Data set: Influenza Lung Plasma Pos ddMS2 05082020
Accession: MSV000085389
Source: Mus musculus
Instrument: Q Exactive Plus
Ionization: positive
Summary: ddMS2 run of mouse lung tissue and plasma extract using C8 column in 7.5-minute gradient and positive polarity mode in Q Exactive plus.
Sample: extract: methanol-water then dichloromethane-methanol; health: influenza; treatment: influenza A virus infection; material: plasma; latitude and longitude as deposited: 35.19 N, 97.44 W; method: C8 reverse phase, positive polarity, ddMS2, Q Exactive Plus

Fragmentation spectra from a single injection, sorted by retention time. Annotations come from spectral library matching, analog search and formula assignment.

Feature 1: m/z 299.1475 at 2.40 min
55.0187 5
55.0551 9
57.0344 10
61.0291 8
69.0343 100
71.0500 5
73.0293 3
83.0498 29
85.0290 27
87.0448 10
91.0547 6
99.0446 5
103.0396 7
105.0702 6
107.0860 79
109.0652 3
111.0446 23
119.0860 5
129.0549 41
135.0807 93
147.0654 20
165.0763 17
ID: Likely formula C15H22O6 ([M+H]+, ion C15H23O6+).
Peaks:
55.0187 C3H3O+
55.0551 C4H7+
57.0344 C3H5O+
61.0291 C2H5O2+
69.0343 C4H5O+
71.0500 C4H7O+
83.0498 C5H7O+
85.0290 C4H5O2+
87.0448 C4H7O2+
91.0547 C7H7+
99.0446 C5H7O2+
103.0396 C4H7O3+
105.0702 C8H9+
107.0860 C8H11+
111.0446 C6H7O2+
119.0860 C9H11+
129.0549 C6H9O3+
135.0807 C9H11O+
147.0654 C6H11O4+
165.0763 C6H13O5+
Ranked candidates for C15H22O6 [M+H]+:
Cc1ccc(C2OCC(O)C(C(O)C(O)CO)O2)cc1C: 0.14
Cc1ccc(C2OC(CO)C(O)C(C(O)CO)O2)cc1C: 0.11
Cc1ccc(C2OCC(O)C(C(O)C(O)CO)O2)c(C)c1: 0.05
other: 0.70

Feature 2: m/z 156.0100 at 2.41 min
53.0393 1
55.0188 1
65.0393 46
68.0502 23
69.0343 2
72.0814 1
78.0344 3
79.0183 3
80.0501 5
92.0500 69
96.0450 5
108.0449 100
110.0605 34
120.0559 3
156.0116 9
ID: C6H7NO3S, seen as [M+H-H2O]+; assigned to Sulfanilic acid, Nc1ccc(S(=O)(=O)O)cc1.
Peaks:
65.0393 C5H5+ loss of CHNO2S
68.0502 C4H6N+ loss of C2O2S
80.0501 C5H6N+ loss of CO2S
92.0500 C6H6N+ loss of O2S
96.0450 C5H6NO+ loss of COS
108.0449 C6H6NO+ loss of OS
156.0116 C6H6NO2S+ precursor
Ranked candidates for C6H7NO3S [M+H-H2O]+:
Sulfanilic acid, Nc1ccc(S(=O)(=O)O)cc1: 0.99
other: 0.01

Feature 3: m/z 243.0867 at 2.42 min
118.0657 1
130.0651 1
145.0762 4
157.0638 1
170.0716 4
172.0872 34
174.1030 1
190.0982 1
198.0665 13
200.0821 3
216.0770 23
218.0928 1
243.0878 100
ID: Level 2: lumichrome | C12H10N4O2 | [M+H]+ | c1(=O)[nH]c(=O)[nH]c2nc3cc(C)c(C)cc3nc12 A positional isomer or stereoisomer could give the same spectrum. Belongs to Organoheterocyclic compounds / Pteridines and derivatives.
Peaks:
118.0657 C8H8N+
130.0651 C9H8N+
145.0762 C9H9N2+ loss of C3H2N2O2
170.0716 C10H8N3+ loss of C2H3NO2
172.0872 C10H10N3+ loss of C2HNO2
198.0665 C11H8N3O+ loss of CH3NO
200.0821 C11H10N3O+ loss of HNCO
216.0770 C11H10N3O2+ loss of HCN
243.0878 C12H11N4O2+ precursor

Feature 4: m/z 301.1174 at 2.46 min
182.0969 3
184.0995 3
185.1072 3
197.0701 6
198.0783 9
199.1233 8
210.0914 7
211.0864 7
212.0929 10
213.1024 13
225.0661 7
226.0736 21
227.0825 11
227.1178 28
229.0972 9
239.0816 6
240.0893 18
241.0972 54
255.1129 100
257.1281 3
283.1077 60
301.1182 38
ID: Composition C16H17N2O4+; not identified further.
Peaks:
199.1233 C13H15N2+
210.0914 C14H12NO+ loss of C2H5NO3
212.0929 C10H14NO4+ loss of C6H3N
213.1024 C13H13N2O+ loss of C3H4O3
225.0661 C13H9N2O2+ loss of C3H8O2
226.0736 C13H10N2O2+•
227.0825 C13H11N2O2+ loss of C3H6O2
227.1178 C14H15N2O+ loss of C2H2O3
229.0972 C13H13N2O2+ loss of C3H4O2
239.0816 C14H11N2O2+ loss of C2H6O2
240.0893 C14H12N2O2+•
241.0972 C14H13N2O2+ loss of C2H4O2
255.1129 C15H15N2O2+ loss of CH2O2
283.1077 C16H15N2O3+ loss of H2O
301.1182 C16H17N2O4+ precursor

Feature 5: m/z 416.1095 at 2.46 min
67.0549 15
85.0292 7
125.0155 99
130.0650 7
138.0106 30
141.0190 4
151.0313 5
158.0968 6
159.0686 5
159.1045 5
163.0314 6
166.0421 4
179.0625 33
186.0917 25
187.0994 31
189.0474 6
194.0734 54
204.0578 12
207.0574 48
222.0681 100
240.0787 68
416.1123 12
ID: Likely formula C18H22ClNO8 ([M+H]+, ion C18H23ClNO8+).
Peaks:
67.0549 C5H7+
85.0292 C4H5O2+
125.0155 C7H6Cl+
130.0650 C9H8N+
138.0106 C7H5ClN+
141.0190 C6H5O4+
151.0313 C9H8Cl+
158.0968 C11H12N+
163.0314 C10H8Cl+
166.0421 C9H9ClN+
179.0625 C11H12Cl+
186.0917 C12H12NO+
187.0994 C12H13NO+•
189.0474 C12H10Cl+
194.0734 C11H13ClN+
204.0578 C12H11ClN+
207.0574 C12H12ClO+
222.0681 C12H13ClNO+
240.0787 C12H15ClNO2+
416.1123 C18H23ClNO8+ precursor
Ranked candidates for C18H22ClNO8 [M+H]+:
O=C(O)C1OC(ONC2(c3ccccc3Cl)CCCCC2=O)C(O)C(O)C1O (in silico): 0.22
other: 0.78

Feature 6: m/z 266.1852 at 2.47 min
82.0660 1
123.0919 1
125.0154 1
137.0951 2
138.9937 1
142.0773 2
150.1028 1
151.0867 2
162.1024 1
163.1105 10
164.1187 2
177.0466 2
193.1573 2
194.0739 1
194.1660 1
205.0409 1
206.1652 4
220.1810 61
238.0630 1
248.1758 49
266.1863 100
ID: Likely formula C14H23N3O2 ([M+H]+, ion C14H24N3O2+).
Peaks:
163.1105 C9H13N3+•
206.1652 C12H20N3+ loss of C2H4O2
220.1810 C13H22N3+ loss of CH2O2
248.1758 C14H22N3O+ loss of H2O
266.1863 C14H24N3O2+ precursor

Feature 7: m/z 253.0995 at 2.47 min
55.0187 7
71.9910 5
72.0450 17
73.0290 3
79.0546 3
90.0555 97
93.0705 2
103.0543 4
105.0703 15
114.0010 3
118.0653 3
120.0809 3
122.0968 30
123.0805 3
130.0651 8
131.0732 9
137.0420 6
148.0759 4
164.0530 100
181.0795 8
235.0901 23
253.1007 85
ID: Likely formula C12H16N2O2S ([M+H]+, ion C12H17N2O2S+).
Peaks:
55.0187 C3H3O+
71.9910 C2H2NS+
72.0450 C3H6NO+
90.0555 C3H8NO2+
105.0703 C8H9+
122.0968 C8H12N+
130.0651 C9H8N+
137.0420 C8H9S+
164.0530 C9H10NS+ loss of C3H7NO2
181.0795 C9H13N2S+ loss of C3H4O2
235.0901 C12H15N2OS+ loss of H2O
253.1007 C12H17N2O2S+ precursor
Ranked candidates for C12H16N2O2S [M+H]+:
3-[(2,6-dimethylphenyl)carbamothioylamino]propanoic acid, Cc1cccc(C)c1NC(=S)NCCC(=O)O (in silico): 0.17
other: 0.83

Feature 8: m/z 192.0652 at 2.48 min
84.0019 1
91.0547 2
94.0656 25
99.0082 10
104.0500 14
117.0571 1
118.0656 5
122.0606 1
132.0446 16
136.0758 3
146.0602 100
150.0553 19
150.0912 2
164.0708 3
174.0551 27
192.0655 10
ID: Likely formula C10H9NO3 ([M+H]+, ion C10H10NO3+).
Peaks:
94.0656 C6H8N+ loss of C4H2O3
99.0082 C4H3O3+ loss of C6H7N
104.0500 C7H6N+ loss of C3H4O3
118.0656 C8H8N+ loss of C2H2O3
132.0446 C8H6NO+ loss of C2H4O2
146.0602 C9H8NO+ loss of CH2O2
150.0553 C8H8NO2+ loss of C2H2O
174.0551 C10H8NO2+ loss of H2O
192.0655 C10H10NO3+ precursor

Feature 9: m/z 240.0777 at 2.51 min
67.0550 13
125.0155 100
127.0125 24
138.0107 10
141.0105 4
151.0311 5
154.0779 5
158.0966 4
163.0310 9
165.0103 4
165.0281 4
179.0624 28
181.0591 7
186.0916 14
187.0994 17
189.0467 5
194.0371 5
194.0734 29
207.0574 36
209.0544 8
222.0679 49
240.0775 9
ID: Composition C12H15ClNO2+; not identified further. Likely class: Benzene and substituted derivatives. May be an in-source fragment of 5.
Peaks:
67.0550 C5H7+
125.0155 C7H6Cl+
138.0107 C7H5ClN+
151.0311 C9H8Cl+ loss of C3H7NO2
158.0966 C11H12N+ loss of CH3ClO2
163.0310 C10H8Cl+ loss of C2H7NO2
165.0103 C9H6ClO+ loss of C3H9NO
179.0624 C11H12Cl+ loss of CH3NO2
186.0916 C12H12NO+ loss of H3ClO
187.0994 C12H13NO+•
194.0371 C10H9ClNO+ loss of C2H6O
194.0734 C11H13ClN+ loss of CH2O2
222.0679 C12H13ClNO+ loss of H2O
240.0775 C12H15ClNO2+ precursor

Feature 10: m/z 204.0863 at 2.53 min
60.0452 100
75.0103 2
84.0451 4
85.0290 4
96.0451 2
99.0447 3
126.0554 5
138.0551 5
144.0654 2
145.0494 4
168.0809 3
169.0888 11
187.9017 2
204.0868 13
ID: Composition C8H14NO5+; not identified further.
Peaks:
60.0452 C2H6NO+
126.0554 C6H8NO2+ loss of C2H6O3
138.0551 C7H8NO2+ loss of CH6O3
204.0868 C8H14NO5+ precursor

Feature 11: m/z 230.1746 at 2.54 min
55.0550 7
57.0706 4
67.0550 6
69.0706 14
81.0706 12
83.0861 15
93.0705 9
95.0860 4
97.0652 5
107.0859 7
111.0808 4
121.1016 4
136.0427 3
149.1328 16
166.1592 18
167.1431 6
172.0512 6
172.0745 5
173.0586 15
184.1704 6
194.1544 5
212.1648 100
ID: Likely formula C12H23NO3 ([M+H]+, ion C12H24NO3+). Likely class: Fatty Acyls.
Peaks:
55.0550 C4H7+
67.0550 C5H7+
69.0706 C5H9+
81.0706 C6H9+
83.0861 C6H11+
93.0705 C7H9+
95.0860 C7H11+
97.0652 C6H9O+
107.0859 C8H11+
149.1328 C11H17+ loss of CH7NO3
166.1592 C11H20N+ loss of CH2O2 + H2O
167.1431 C11H19O+ loss of CH5NO2
184.1704 C11H22NO+ loss of CH2O2
194.1544 C12H20NO+ loss of 2 H2O
212.1648 C12H22NO2+ loss of H2O
Ranked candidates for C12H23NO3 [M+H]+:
12-amino-12-oxododecanoic acid, NC(=O)CCCCCCCCCCC(=O)O (in silico): 0.21
other: 0.79

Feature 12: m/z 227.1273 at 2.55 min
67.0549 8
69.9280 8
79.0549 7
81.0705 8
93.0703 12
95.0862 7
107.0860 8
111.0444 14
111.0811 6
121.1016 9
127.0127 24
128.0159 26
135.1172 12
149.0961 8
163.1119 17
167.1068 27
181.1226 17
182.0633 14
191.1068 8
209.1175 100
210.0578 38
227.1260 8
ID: Composition C12H19O4+; not identified further.
Peaks:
67.0549 C5H7+
79.0549 C6H7+
81.0705 C6H9+
93.0703 C7H9+
95.0862 C7H11+
107.0860 C8H11+
111.0444 C6H7O2+
111.0811 C7H11O+
121.1016 C9H13+
135.1172 C10H15+ loss of C2H4O4
149.0961 C10H13O+ loss of C2H6O3
163.1119 C11H15O+ loss of CH2O2 + H2O
167.1068 C10H15O2+ loss of C2H4O2
181.1226 C11H17O2+ loss of CH2O2
191.1068 C12H15O2+ loss of 2 H2O
209.1175 C12H17O3+ loss of H2O

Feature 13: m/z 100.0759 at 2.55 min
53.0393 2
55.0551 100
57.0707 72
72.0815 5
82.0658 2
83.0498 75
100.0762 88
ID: Composition C5H10NO+; not identified further.
Peaks:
55.0551 C4H7+ loss of CH3NO
57.0707 C4H9+ loss of HNCO
72.0815 C4H10N+ loss of CO
83.0498 C5H7O+ loss of NH3
100.0762 C5H10NO+ precursor

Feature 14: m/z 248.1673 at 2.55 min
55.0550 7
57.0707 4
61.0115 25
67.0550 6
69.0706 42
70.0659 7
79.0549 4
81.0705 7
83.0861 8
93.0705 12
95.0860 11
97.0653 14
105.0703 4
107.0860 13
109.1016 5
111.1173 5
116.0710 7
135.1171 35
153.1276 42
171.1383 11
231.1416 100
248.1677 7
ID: Composition C12H26NO2S+; not identified further.
Peaks:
55.0550 C4H7+
57.0707 C4H9+
61.0115 C2H5S+
67.0550 C5H7+
69.0706 C5H9+
70.0659 C4H8N+
79.0549 C6H7+
81.0705 C6H9+
83.0861 C6H11+
93.0705 C7H9+
95.0860 C7H11+
97.0653 C6H9O+
105.0703 C8H9+
107.0860 C8H11+
109.1016 C8H13+
111.1173 C8H15+
116.0710 C5H10NO2+
135.1171 C10H15+
153.1276 C10H17O+ loss of C2H9NOS
171.1383 C10H19O2+ loss of C2H7NS
231.1416 C12H23O2S+ loss of NH3
248.1677 C12H26NO2S+ precursor

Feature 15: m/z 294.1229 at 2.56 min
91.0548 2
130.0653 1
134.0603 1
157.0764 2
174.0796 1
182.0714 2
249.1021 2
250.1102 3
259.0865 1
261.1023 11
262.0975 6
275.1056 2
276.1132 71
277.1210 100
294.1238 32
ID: Likely formula C17H15N3O2 ([M+H]+, ion C17H16N3O2+).
Peaks:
262.0975 C16H12N3O+ loss of CH4O
276.1132 C17H14N3O+ loss of H2O
277.1210 C17H15N3O+•
294.1238 C17H16N3O2+ precursor
Ranked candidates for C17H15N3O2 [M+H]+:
4-(6-benzyl-4-hydroxy-5-iminopyrazin-2-yl)phenol, N=c1c(Cc2ccccc2)nc(-c2ccc(O)cc2)cn1O: 0.27
other: 0.73

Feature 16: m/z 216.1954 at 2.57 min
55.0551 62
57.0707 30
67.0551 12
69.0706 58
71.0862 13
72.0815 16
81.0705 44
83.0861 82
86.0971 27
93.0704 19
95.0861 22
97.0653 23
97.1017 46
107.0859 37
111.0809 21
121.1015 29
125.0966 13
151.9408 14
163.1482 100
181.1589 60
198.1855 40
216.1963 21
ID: Composition C12H26NO2+; not identified further. Likely class: Fatty Acyls.
Peaks:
55.0551 C4H7+
57.0707 C4H9+
67.0551 C5H7+
69.0706 C5H9+
71.0862 C5H11+
72.0815 C4H10N+
81.0705 C6H9+
83.0861 C6H11+
86.0971 C5H12N+
93.0704 C7H9+
95.0861 C7H11+
97.0653 C6H9O+
97.1017 C7H13+
107.0859 C8H11+
111.0809 C7H11O+
121.1015 C9H13+ loss of C3H13NO2
163.1482 C12H19+ loss of 2 H2O + NH3
181.1589 C12H21O+ loss of H2O + NH3
198.1855 C12H24NO+ loss of H2O
216.1963 C12H26NO2+ precursor

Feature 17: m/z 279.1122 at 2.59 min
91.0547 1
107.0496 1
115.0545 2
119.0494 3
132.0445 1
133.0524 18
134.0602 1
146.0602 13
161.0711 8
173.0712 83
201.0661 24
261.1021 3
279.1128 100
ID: Likely formula C17H14N2O2 ([M+H]+, ion C17H15N2O2+).
Peaks:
133.0524 C8H7NO+•
146.0602 C9H8NO+
161.0711 C9H9N2O+
173.0712 C10H9N2O+
201.0661 C11H9N2O2+ loss of C6H6
279.1128 C17H15N2O2+ precursor
Ranked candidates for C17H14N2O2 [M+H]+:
3-benzyl-5-(4-hydroxyphenyl)-1H-pyrazin-2-one, O=c1[nH]cc(-c2ccc(O)cc2)nc1Cc1ccccc1: 0.15
other: 0.85

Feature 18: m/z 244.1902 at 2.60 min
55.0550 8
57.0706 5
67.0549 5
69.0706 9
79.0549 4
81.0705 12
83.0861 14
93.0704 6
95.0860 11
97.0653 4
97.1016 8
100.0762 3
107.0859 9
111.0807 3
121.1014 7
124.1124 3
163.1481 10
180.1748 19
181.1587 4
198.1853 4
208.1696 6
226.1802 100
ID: Likely formula C13H25NO3 ([M+H]+, ion C13H26NO3+). Likely class: Fatty Acyls.
Peaks:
55.0550 C4H7+
57.0706 C4H9+
67.0549 C5H7+
69.0706 C5H9+
81.0705 C6H9+
83.0861 C6H11+
93.0704 C7H9+
95.0860 C7H11+
97.1016 C7H13+
107.0859 C8H11+
121.1014 C9H13+
163.1481 C12H19+ loss of CH7NO3
180.1748 C12H22N+ loss of CH2O2 + H2O
181.1587 C12H21O+ loss of CH5NO2
198.1853 C12H24NO+ loss of CH2O2
208.1696 C13H22NO+ loss of 2 H2O
226.1802 C13H24NO2+ loss of H2O
Ranked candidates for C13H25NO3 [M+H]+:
13-amino-13-oxotridecanoic acid, NC(=O)CCCCCCCCCCCC(=O)O (in silico): 0.21
other: 0.79

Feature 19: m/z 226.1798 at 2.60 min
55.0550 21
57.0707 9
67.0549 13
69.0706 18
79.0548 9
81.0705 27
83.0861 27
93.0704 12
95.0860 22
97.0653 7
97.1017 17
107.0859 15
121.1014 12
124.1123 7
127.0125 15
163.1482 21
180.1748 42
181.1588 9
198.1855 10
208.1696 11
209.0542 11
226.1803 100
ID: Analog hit: FA 13:1;O2 | [M+H-H2O]+ | delta -0.9840 | +HN -O. Ion formula C13H24NO2+. Reads as O replaced by NH (such as acid to amide). The link is tentative. May be an in-source fragment of 18.
Peaks:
55.0550 C4H7+
57.0707 C4H9+
67.0549 C5H7+
69.0706 C5H9+
79.0548 C6H7+
81.0705 C6H9+
83.0861 C6H11+
93.0704 C7H9+
95.0860 C7H11+
97.0653 C6H9O+
97.1017 C7H13+
107.0859 C8H11+
121.1014 C9H13+
124.1123 C8H14N+
163.1482 C12H19+ loss of CH5NO2
180.1748 C12H22N+ loss of CH2O2
181.1588 C12H21O+ loss of CH3NO
226.1803 C13H24NO2+ precursor

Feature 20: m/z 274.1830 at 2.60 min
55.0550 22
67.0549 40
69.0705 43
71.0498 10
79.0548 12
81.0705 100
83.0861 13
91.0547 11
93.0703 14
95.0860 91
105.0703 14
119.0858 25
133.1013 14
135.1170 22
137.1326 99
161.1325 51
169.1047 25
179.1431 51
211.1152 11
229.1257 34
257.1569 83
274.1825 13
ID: Composition C14H28NO2S+; not identified further.
Peaks:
55.0550 C4H7+
67.0549 C5H7+
69.0705 C5H9+
71.0498 C4H7O+
79.0548 C6H7+
81.0705 C6H9+
83.0861 C6H11+
91.0547 C7H7+
93.0703 C7H9+
95.0860 C7H11+
105.0703 C8H9+
119.0858 C9H11+
133.1013 C10H13+
135.1170 C10H15+
137.1326 C10H17+
161.1325 C12H17+
169.1047 C10H17S+
179.1431 C12H19O+ loss of C2H9NOS
211.1152 C12H19OS+ loss of C2H9NO
229.1257 C12H21O2S+ loss of C2H7N
257.1569 C14H25O2S+ loss of NH3
274.1825 C14H28NO2S+ precursor

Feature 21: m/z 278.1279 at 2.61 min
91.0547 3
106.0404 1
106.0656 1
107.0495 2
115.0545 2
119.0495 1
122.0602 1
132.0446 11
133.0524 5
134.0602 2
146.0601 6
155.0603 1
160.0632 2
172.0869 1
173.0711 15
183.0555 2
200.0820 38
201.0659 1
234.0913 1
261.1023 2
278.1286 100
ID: Formula C17H15N3O, ion [M+H]+. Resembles Coelenteramine (c1(-c2cnc(N)c(Cc3ccccc3)n2)ccc(O)cc1) but not peak for peak; possibly an isomer.
Peaks:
132.0446 C8H6NO+
146.0601 C9H8NO+
173.0711 C10H9N2O+
200.0820 C11H10N3O+ loss of C6H6
261.1023 C17H13N2O+ loss of NH3
278.1286 C17H16N3O+ precursor

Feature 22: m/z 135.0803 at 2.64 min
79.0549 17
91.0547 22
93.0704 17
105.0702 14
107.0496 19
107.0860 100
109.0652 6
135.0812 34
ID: Composition C9H11O+; not identified further. Likely class: Benzene and substituted derivatives.
Peaks:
79.0549 C6H7+ loss of C3H4O
91.0547 C7H7+ loss of C2H4O
93.0704 C7H9+ loss of C2H2O
105.0702 C8H9+ loss of CH2O
107.0496 C7H7O+ loss of C2H4
107.0860 C8H11+ loss of CO
109.0652 C7H9O+ loss of C2H2
135.0812 C9H11O+ precursor

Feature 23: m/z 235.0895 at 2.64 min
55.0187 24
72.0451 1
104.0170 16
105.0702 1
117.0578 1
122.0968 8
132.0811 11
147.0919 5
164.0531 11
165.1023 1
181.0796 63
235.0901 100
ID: Likely formula C12H14N2OS ([M+H]+, ion C12H15N2OS+). Likely class: Benzene and substituted derivatives.
Peaks:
55.0187 C3H3O+
104.0170 C3H6NOS+
122.0968 C8H12N+
132.0811 C9H10N+
147.0919 C9H11N2+ loss of C3H4OS
164.0531 C9H10NS+ loss of C3H5NO
181.0796 C9H13N2S+ loss of C3H2O
235.0901 C12H15N2OS+ precursor
Ranked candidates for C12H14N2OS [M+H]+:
2-(2,6-dimethylphenyl)imino-1,3-thiazinan-4-one, Cc1cccc(C)c1N=C1NC(=O)CCS1: 0.49
2-(2,4-dimethylphenyl)imino-1,3-thiazinan-4-one, Cc1ccc(N=C2NC(=O)CCS2)c(C)c1: 0.13
other: 0.38

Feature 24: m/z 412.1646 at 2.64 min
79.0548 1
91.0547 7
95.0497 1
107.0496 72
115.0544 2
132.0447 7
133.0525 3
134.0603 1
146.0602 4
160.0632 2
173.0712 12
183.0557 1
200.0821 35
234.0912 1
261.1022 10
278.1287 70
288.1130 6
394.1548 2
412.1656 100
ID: Level 2: Coelenteramide | C25H21N3O3 | [M+H]+ | O=C(Cc1ccc(O)cc1)Nc1ncc(-c2ccc(O)cc2)nc1Cc1ccccc1 Isomers are not excluded.
Peaks:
91.0547 C7H7+ benzyl/tropylium
107.0496 C7H7O+ hydroxybenzyl
200.0821 C11H10N3O+
261.1022 C17H13N2O+
278.1287 C17H16N3O+
288.1130 C18H14N3O+
412.1656 C25H22N3O3+ precursor

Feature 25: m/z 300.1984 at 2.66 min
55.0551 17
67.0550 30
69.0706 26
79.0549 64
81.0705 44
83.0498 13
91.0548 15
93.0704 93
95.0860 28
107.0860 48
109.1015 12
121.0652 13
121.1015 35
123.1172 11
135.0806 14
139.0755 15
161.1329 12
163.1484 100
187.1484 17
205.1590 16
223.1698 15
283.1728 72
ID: Composition C16H30NO2S+; not identified further.
Peaks:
55.0551 C4H7+
67.0550 C5H7+
69.0706 C5H9+
79.0549 C6H7+
81.0705 C6H9+
83.0498 C5H7O+
91.0548 C7H7+
93.0704 C7H9+
95.0860 C7H11+
107.0860 C8H11+
109.1015 C8H13+
121.0652 C8H9O+
121.1015 C9H13+
123.1172 C9H15+
135.0806 C9H11O+
139.0755 C8H11O2+
161.1329 C12H17+
163.1484 C12H19+
187.1484 C14H19+
205.1590 C14H21O+ loss of C2H9NOS
223.1698 C14H23O2+ loss of C2H7NS
283.1728 C16H27O2S+ loss of NH3
